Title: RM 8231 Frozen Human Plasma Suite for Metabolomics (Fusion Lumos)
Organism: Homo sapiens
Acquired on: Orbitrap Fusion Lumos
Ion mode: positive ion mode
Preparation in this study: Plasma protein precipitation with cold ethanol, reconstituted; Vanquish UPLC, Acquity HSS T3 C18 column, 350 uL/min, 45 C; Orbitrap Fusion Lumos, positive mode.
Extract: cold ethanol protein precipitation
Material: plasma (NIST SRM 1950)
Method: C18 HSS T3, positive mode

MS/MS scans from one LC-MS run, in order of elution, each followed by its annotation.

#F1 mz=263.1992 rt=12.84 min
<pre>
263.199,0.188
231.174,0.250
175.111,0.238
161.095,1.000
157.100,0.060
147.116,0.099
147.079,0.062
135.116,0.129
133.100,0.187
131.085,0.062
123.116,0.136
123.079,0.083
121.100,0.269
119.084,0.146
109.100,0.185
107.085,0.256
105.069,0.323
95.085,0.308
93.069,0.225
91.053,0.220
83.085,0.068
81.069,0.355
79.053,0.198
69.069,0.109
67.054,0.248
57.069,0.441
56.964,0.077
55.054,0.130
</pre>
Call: Composition C17H27O2+; not identified further. Confidence 1.00.
Assigned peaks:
  55.054 C4H7+
  57.069 C4H9+
  67.054 C5H7+
  69.069 C5H9+
  79.053 C6H7+
  81.069 C6H9+
  83.085 C6H11+
  91.053 C7H7+
  93.069 C7H9+
  95.085 C7H11+
  105.069 C8H9+
  107.085 C8H11+
  109.100 C8H13+
  119.084 C9H11+
  121.100 C9H13+
  123.079 C8H11O+
  123.116 C9H15+
  131.085 C10H11+
  133.100 C10H13+
  135.116 C10H15+
  147.079 C10H11O+
  147.116 C11H15+
  161.095 C11H13O+
  175.111 C12H15O+
  263.199 C17H27O2+ precursor

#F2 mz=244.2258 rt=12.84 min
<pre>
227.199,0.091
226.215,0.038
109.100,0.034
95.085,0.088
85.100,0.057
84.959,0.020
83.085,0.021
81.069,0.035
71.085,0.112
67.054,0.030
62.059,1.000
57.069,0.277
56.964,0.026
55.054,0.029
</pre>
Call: Neutral formula C14H29NO2 ([M+H]+); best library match N-lauroylethanolamine, SMILES CCCCCCCCCCCC(=O)NCCO. Chain isomers are possible.
Assigned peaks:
  55.054 C4H7+
  57.069 C4H9+
  62.059 C2H8NO+
  67.054 C5H7+
  71.085 C5H11+
  81.069 C6H9+
  95.085 C7H11+
  109.100 C8H13+
  226.215 C14H28NO+
  227.199 C14H27O2+

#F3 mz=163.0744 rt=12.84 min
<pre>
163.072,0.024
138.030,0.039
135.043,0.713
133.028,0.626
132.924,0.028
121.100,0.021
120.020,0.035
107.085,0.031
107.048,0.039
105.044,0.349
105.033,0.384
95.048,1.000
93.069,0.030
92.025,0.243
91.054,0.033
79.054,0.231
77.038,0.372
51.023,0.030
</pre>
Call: Composition C10H11O2+; not identified further. Confidence 1.00.
Assigned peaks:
  77.038 C6H5+
  79.054 C6H7+
  92.025 C6H4O+•
  95.048 C6H7O+
  105.033 C7H5O+
  133.028 C8H5O2+
  135.043 C8H7O2+

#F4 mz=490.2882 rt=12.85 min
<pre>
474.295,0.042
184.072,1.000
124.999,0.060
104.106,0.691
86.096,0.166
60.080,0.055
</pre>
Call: Composition C22H46NNaO7P+; not identified further. This ion alone may not settle the call. Confidence 0.98.
Assigned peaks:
  60.080 C3H10N+
  86.096 C5H12N+
  104.106 C5H14NO+

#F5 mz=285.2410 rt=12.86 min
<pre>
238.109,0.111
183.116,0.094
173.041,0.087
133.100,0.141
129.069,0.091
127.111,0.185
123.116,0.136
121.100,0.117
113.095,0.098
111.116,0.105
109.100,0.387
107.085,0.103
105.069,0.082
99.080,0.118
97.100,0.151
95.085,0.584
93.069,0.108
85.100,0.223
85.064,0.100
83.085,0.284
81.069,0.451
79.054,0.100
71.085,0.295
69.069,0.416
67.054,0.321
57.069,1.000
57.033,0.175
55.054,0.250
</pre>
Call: Composition C17H33O3+; not identified further. Confidence 1.00.
Assigned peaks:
  55.054 C4H7+
  57.033 C3H5O+
  57.069 C4H9+
  67.054 C5H7+
  69.069 C5H9+
  71.085 C5H11+
  79.054 C6H7+
  81.069 C6H9+
  83.085 C6H11+
  85.064 C5H9O+
  85.100 C6H13+
  93.069 C7H9+
  95.085 C7H11+
  97.100 C7H13+
  99.080 C6H11O+
  105.069 C8H9+
  107.085 C8H11+
  109.100 C8H13+
  111.116 C8H15+
  113.095 C7H13O+
  121.100 C9H13+
  123.116 C9H15+
  127.111 C8H15O+
  133.100 C10H13+

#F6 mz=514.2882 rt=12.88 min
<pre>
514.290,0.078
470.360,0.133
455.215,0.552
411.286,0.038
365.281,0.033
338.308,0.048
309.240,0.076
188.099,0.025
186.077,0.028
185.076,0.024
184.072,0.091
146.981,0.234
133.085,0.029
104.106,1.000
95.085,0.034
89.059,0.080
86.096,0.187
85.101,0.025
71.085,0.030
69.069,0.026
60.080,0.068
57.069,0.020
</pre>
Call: [M+Na]+ of LPC 16:2, C24H46NO7P. Confidence 0.96.
Assigned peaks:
  60.080 C3H10N+
  86.096 C5H12N+
  104.106 C5H14NO+
  146.981 C2H5NaO4P+
  309.240 C19H33O3+
  455.215 C21H37NaO7P+
  514.290 C24H46NNaO7P+ precursor

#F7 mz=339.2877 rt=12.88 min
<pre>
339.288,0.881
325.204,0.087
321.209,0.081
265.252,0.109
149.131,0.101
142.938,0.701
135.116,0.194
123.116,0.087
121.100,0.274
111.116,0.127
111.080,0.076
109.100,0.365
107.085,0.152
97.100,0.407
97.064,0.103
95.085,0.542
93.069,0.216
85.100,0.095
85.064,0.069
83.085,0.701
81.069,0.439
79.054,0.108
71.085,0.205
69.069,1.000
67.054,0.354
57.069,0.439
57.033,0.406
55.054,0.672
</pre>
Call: Composition C21H39O3+; not identified further. Possibly formed in the source. Confidence 1.00.
Assigned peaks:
  55.054 C4H7+
  57.033 C3H5O+
  57.069 C4H9+
  67.054 C5H7+
  69.069 C5H9+
  71.085 C5H11+
  79.054 C6H7+
  81.069 C6H9+
  83.085 C6H11+
  85.064 C5H9O+
  85.100 C6H13+
  93.069 C7H9+
  95.085 C7H11+
  97.064 C6H9O+
  97.100 C7H13+
  107.085 C8H11+
  109.100 C8H13+
  111.080 C7H11O+
  111.116 C8H15+
  121.100 C9H13+
  123.116 C9H15+
  135.116 C10H15+
  149.131 C11H17+
  339.288 C21H39O3+ precursor

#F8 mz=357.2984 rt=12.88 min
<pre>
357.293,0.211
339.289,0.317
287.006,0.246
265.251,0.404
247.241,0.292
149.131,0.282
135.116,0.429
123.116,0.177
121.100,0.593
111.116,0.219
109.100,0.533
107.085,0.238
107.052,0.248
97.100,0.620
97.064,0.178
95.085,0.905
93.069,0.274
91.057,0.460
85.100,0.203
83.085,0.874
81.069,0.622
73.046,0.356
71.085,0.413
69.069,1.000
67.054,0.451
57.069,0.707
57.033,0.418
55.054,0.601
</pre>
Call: [M+H]+ of MG 18:1, C21H40O4. Confidence 0.95.
Assigned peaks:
  55.054 C4H7+
  57.033 C3H5O+
  57.069 C4H9+
  67.054 C5H7+
  69.069 C5H9+
  71.085 C5H11+
  81.069 C6H9+
  83.085 C6H11+
  85.100 C6H13+
  93.069 C7H9+
  95.085 C7H11+
  97.064 C6H9O+
  97.100 C7H13+
  107.085 C8H11+
  109.100 C8H13+
  111.116 C8H15+
  121.100 C9H13+
  123.116 C9H15+
  135.116 C10H15+
  149.131 C11H17+
  247.241 C18H31+
  265.251 C18H33O+
  357.293 C21H41O4+ precursor

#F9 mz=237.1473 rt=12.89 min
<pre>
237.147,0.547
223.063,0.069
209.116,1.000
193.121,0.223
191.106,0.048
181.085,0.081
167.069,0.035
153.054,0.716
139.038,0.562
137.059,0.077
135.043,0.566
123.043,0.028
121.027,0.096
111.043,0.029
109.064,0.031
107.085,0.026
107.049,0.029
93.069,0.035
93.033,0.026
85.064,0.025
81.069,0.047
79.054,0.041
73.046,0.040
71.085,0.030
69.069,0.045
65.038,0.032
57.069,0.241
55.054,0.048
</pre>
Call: Composition C14H21O3+; not identified further. Confidence 1.00.
Assigned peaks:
  55.054 C4H7+
  57.069 C4H9+
  69.069 C5H9+
  79.054 C6H7+
  81.069 C6H9+
  121.027 C7H5O2+
  135.043 C8H7O2+
  137.059 C8H9O2+
  139.038 C7H7O3+
  153.054 C8H9O3+
  181.085 C10H13O3+
  191.106 C12H15O2+
  193.121 C12H17O2+
  209.116 C12H17O3+
  237.147 C14H21O3+ precursor

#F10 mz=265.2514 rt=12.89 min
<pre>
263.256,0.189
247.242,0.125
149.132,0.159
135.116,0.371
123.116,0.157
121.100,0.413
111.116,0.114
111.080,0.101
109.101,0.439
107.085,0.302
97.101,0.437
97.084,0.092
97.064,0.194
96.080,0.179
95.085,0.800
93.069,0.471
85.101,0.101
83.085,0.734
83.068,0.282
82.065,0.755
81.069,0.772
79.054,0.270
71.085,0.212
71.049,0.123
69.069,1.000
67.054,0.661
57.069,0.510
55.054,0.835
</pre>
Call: Composition C18H33O+; not identified further. Class: Fatty Acyls. Confidence 1.00. May be an in-source fragment of F8.
Assigned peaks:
  55.054 C4H7+
  57.069 C4H9+
  67.054 C5H7+
  69.069 C5H9+
  71.049 C4H7O+
  71.085 C5H11+
  79.054 C6H7+
  81.069 C6H9+
  83.085 C6H11+
  85.101 C6H13+
  93.069 C7H9+
  95.085 C7H11+
  97.064 C6H9O+
  97.101 C7H13+
  107.085 C8H11+
  109.101 C8H13+
  111.080 C7H11O+
  111.116 C8H15+
  121.100 C9H13+
  123.116 C9H15+
  135.116 C10H15+
  149.132 C11H17+

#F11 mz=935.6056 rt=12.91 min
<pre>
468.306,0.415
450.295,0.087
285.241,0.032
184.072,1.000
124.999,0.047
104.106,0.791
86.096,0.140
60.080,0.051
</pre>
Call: Composition C44H93N2O14P2+; not identified further. Confidence 0.98.
Assigned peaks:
  60.080 C3H10N+
  86.096 C5H12N+
  104.106 C5H14NO+
  124.999 C2H6O4P+
  184.072 C5H15NO4P+

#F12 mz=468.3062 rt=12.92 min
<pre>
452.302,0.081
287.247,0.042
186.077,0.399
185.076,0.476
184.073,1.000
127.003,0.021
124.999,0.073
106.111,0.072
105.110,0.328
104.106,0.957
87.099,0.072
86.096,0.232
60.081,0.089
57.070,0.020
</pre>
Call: [M+H]+ of LPC 14:0, C22H46NO7P (rule-based lipid annotation).
Assigned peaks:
  60.081 C3H10N+
  86.096 C5H12N+
  104.106 C5H14NO+
  124.999 C2H6O4P+
  184.073 C5H15NO4P+

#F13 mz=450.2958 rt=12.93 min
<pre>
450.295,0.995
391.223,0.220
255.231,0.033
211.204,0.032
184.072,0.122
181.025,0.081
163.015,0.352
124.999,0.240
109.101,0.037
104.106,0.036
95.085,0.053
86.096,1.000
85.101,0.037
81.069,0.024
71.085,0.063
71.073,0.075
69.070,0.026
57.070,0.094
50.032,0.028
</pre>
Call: Composition C22H45NO6P+; not identified further. Confidence 0.98.
Assigned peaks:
  57.070 C4H9+
  71.085 C5H11+
  86.096 C5H12N+
  95.085 C7H11+
  124.999 C2H6O4P+
  163.015 C5H8O4P+
  181.025 C5H10O5P+
  184.072 C5H15NO4P+
  391.223 C19H36O6P+
  450.295 C22H45NO6P+ precursor

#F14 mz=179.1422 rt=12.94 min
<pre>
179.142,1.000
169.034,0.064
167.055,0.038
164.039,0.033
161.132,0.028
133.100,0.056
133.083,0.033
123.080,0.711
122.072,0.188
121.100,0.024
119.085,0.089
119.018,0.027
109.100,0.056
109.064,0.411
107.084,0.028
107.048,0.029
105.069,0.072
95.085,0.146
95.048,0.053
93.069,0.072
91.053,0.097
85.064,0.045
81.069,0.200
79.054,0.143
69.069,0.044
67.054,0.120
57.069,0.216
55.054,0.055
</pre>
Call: Composition C12H19O+; not identified further. Confidence 1.00.
Assigned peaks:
  55.054 C4H7+
  57.069 C4H9+
  67.054 C5H7+
  69.069 C5H9+
  79.054 C6H7+
  81.069 C6H9+
  85.064 C5H9O+
  91.053 C7H7+
  93.069 C7H9+
  95.048 C6H7O+
  95.085 C7H11+
  105.069 C8H9+
  107.048 C7H7O+
  109.064 C7H9O+
  109.100 C8H13+
  119.085 C9H11+
  122.072 C8H10O+•
  123.080 C8H11O+
  133.100 C10H13+
  179.142 C12H19O+ precursor

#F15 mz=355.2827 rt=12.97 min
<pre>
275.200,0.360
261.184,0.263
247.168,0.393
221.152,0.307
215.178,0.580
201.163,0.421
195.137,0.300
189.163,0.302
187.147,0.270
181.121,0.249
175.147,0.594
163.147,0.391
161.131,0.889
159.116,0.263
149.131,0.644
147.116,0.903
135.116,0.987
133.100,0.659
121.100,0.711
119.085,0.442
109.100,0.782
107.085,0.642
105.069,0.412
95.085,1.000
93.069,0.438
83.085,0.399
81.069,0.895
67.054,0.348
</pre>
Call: C21H39O4+; most likely C21H38O4 as [M+H]+. No structure assigned. Confidence 0.73.
Assigned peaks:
  67.054 C5H7+
  81.069 C6H9+
  83.085 C6H11+
  93.069 C7H9+
  95.085 C7H11+
  105.069 C8H9+
  107.085 C8H11+
  109.100 C8H13+
  119.085 C9H11+
  121.100 C9H13+
  133.100 C10H13+
  135.116 C10H15+
  147.116 C11H15+
  149.131 C11H17+
  159.116 C12H15+
  161.131 C12H17+
  163.147 C12H19+
  175.147 C13H19+
  181.121 C11H17O2+
  187.147 C14H19+
  189.163 C14H21+
  195.137 C12H19O2+

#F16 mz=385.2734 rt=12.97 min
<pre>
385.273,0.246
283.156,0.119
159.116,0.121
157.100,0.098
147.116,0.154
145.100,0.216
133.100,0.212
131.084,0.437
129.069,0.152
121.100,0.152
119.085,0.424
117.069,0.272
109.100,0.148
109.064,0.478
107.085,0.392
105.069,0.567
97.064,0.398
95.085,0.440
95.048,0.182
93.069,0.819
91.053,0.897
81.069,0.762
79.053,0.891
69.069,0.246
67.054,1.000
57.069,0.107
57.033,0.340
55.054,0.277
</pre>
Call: Composition C25H37O3+; not identified further. Confidence 0.99.
Assigned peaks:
  55.054 C4H7+
  57.033 C3H5O+
  57.069 C4H9+
  67.054 C5H7+
  69.069 C5H9+
  79.053 C6H7+
  81.069 C6H9+
  91.053 C7H7+
  93.069 C7H9+
  95.048 C6H7O+
  95.085 C7H11+
  97.064 C6H9O+
  105.069 C8H9+
  107.085 C8H11+
  109.064 C7H9O+
  109.100 C8H13+
  117.069 C9H9+
  119.085 C9H11+
  121.100 C9H13+
  129.069 C10H9+
  131.084 C10H11+
  133.100 C10H13+
  145.100 C11H13+
  147.116 C11H15+
  157.100 C12H13+
  159.116 C12H15+
  385.273 C25H37O3+ precursor

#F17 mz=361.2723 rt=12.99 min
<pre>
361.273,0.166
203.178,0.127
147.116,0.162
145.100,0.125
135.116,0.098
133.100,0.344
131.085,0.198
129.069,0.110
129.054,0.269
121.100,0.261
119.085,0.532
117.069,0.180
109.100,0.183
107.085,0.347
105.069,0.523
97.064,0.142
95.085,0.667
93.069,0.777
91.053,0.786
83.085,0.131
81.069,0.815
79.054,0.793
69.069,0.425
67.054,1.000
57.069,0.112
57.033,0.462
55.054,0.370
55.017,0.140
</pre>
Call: Composition C23H37O3+; not identified further. Confidence 1.00.
Assigned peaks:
  55.017 C3H3O+
  55.054 C4H7+
  57.033 C3H5O+
  57.069 C4H9+
  67.054 C5H7+
  69.069 C5H9+
  79.054 C6H7+
  81.069 C6H9+
  83.085 C6H11+
  91.053 C7H7+
  93.069 C7H9+
  95.085 C7H11+
  97.064 C6H9O+
  105.069 C8H9+
  107.085 C8H11+
  109.100 C8H13+
  117.069 C9H9+
  119.085 C9H11+
  121.100 C9H13+
  129.054 C6H9O3+
  129.069 C10H9+
  131.085 C10H11+
  133.100 C10H13+
  135.116 C10H15+
  145.100 C11H13+
  147.116 C11H15+
  203.178 C15H23+
  361.273 C23H37O3+ precursor

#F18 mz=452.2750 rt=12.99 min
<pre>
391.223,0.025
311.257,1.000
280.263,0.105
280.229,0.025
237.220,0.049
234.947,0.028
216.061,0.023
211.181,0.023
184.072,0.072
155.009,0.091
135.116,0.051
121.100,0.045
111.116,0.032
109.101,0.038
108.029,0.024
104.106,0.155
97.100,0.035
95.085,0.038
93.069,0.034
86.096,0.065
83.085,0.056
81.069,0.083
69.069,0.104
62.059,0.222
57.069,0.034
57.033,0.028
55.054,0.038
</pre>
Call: Composition C21H43NO7P+; not identified further. Confidence 1.00.
Assigned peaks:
  62.059 C2H8NO+
  69.069 C5H9+
  81.069 C6H9+
  83.085 C6H11+
  86.096 C5H12N+
  104.106 C5H14NO+
  121.100 C9H13+
  135.116 C10H15+
  155.009 C3H8O5P+
  184.072 C5H15NO4P+
  237.220 C16H29O+
  311.257 C19H35O3+

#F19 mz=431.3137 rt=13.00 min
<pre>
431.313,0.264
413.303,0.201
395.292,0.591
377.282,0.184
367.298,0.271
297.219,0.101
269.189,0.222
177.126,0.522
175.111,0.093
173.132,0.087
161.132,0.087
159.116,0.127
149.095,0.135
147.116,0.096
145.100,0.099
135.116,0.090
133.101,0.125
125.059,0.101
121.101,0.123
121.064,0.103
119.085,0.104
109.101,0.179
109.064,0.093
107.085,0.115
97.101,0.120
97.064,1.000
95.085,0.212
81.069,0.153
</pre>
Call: Best structure, with high confidence: CC(CCCC(C)C1CCC2C3C(O)CC4=CC(=O)CCC4(C)C3CCC12C)C(=O)O (C27H42O4, [M+H]+). Confidence 0.95.
Assigned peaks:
  81.069 C6H9+
  95.085 C7H11+
  97.064 C6H9O+
  97.101 C7H13+
  107.085 C8H11+
  109.064 C7H9O+
  109.101 C8H13+
  119.085 C9H11+
  121.064 C8H9O+
  121.101 C9H13+
  125.059 C7H9O2+
  133.101 C10H13+
  135.116 C10H15+
  145.100 C11H13+
  147.116 C11H15+
  149.095 C10H13O+
  159.116 C12H15+
  161.132 C12H17+
  173.132 C13H17+
  175.111 C12H15O+
  177.126 C12H17O+
  269.189 C19H25O+
  297.219 C21H29O+
  367.298 C26H39O+
  377.282 C27H37O+
  395.292 C27H39O2+
  413.303 C27H41O3+
  431.313 C27H43O4+ precursor
Ranked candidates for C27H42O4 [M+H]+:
  CC(CCCC(C)C1CCC2C3C(O)CC4=CC(=O)CCC4(C)C3CCC12C)C(=O)O: 0.95
  not listed: 0.05

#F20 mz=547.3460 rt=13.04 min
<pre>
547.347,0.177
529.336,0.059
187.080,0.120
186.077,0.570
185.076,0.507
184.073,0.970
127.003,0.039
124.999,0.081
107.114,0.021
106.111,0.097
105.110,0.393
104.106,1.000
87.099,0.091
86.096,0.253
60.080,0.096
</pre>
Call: C27H52N2O7P+ fits the precursor and fragments; [M+H]+ of C27H51N2O7P. Structure not assigned.
Assigned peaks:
  60.080 C3H10N+
  86.096 C5H12N+
  104.106 C5H14NO+
  124.999 C2H6O4P+
  184.073 C5H15NO4P+
  186.077 C11H10N2O+•
  529.336 C27H50N2O6P+
  547.347 C27H52N2O7P+ precursor

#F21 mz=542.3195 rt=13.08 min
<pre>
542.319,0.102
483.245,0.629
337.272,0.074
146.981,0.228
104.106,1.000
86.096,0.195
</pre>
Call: C26H50NNaO7P+; most likely C26H50NO7P as [M+Na]+. No structure assigned. Confidence 0.99.
Assigned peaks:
  86.096 C5H12N+
  104.106 C5H14NO+
  146.981 C2H5NaO4P+
  337.272 C21H37O3+
  483.245 C23H41NaO7P+
  542.319 C26H50NNaO7P+ precursor

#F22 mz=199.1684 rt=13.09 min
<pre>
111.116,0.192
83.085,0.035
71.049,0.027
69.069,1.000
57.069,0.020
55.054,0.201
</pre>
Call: Composition C12H23O2+; not identified further. Confidence 1.00.
Assigned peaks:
  55.054 C4H7+
  69.069 C5H9+
  111.116 C8H15+
